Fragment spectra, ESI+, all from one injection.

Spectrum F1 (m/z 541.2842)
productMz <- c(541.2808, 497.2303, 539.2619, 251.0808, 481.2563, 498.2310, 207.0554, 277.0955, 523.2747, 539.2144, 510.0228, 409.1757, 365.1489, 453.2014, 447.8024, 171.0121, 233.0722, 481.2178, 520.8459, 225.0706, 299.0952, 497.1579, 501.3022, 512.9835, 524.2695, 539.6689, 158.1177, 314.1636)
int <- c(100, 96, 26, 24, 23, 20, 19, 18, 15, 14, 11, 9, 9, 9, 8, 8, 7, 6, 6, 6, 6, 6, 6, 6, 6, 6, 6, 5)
ion <- c("C27H35F2N8O2+ precursor", "C25H29F2N7O2+•", NA, NA, "C25H32FN7O2+•", NA, NA, NA, "C27H33F2N8O+ loss of H2O", NA, NA, "C21H22FN6O2+ loss of C6H13FN2", NA, NA, NA, NA, "C12H10FN2O2+", "C25H27F2N6O2+ loss of C2H8N2", NA, NA, NA, NA, NA, NA, NA, NA, "C8H16NO2+", NA)
ID: Ion C27H35F2N8O2+; neutral C27H34F2N8O2, RDBE 14; structure open. Elutes at 2.7 min.

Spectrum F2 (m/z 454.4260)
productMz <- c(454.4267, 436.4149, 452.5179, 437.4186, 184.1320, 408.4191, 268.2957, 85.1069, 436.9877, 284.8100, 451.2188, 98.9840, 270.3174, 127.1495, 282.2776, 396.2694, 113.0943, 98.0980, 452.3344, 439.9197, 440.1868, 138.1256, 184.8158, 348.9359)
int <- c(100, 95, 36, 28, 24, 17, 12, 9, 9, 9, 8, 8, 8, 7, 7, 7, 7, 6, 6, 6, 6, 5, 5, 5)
ion <- c("C28H56NO3+ precursor", "C28H54NO2+ loss of H2O", NA, NA, "C10H18NO2+", "C27H54NO+ loss of CH2O2", NA, NA, NA, NA, NA, NA, NA, NA, "C18H36NO+ loss of C10H20O2", NA, NA, NA, NA, NA, NA, NA, NA, NA)
ID: The ion is C28H56NO3+. Confidence 0.93. Elutes at 8.3 min.

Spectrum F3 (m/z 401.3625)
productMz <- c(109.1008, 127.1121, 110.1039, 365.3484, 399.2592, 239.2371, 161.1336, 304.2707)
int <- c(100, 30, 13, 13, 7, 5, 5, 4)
ion <- c("C8H13+", "C8H15O+", NA, NA, NA, "C16H31O+ loss of C8H18O3", NA, NA)
ID: The ion is C24H49O4+. This ion alone may not settle the call. Confidence 0.95. Elutes at 7.8 min.

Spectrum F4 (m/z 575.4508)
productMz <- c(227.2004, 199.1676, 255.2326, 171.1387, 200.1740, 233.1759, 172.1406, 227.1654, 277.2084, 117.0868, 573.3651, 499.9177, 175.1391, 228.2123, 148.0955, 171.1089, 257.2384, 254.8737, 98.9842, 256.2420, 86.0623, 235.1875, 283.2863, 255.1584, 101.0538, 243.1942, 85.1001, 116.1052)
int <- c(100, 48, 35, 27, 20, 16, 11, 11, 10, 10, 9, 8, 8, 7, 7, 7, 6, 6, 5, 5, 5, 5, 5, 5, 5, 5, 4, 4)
ion <- c("C14H27O2+", "C12H23O2+", "C16H31O2+", "C10H19O2+", NA, NA, NA, NA, NA, NA, NA, NA, NA, NA, NA, NA, NA, NA, NA, NA, NA, NA, NA, "C14H23O4+", NA, "C14H27O3+", "C6H13+", NA)
ID: The ion is C32H63O8+. Confidence 0.95. Elutes at 8.7 min.
Chance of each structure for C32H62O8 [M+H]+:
CCCCCCCCCCCC(=O)OCCOCCOCCOCCOCCOC(=O)CCCCCCCCC: 10%
none of these: 90%

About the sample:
Organism or sample type: Homo sapiens
Instrument: maXis
Study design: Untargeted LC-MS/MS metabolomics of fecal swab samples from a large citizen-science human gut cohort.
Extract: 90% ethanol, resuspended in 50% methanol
Clinical group: unhealthy (not otherwise specified)
Material: feces
Title: AmericanGut3K dataset
Keywords: Fecal
Accession: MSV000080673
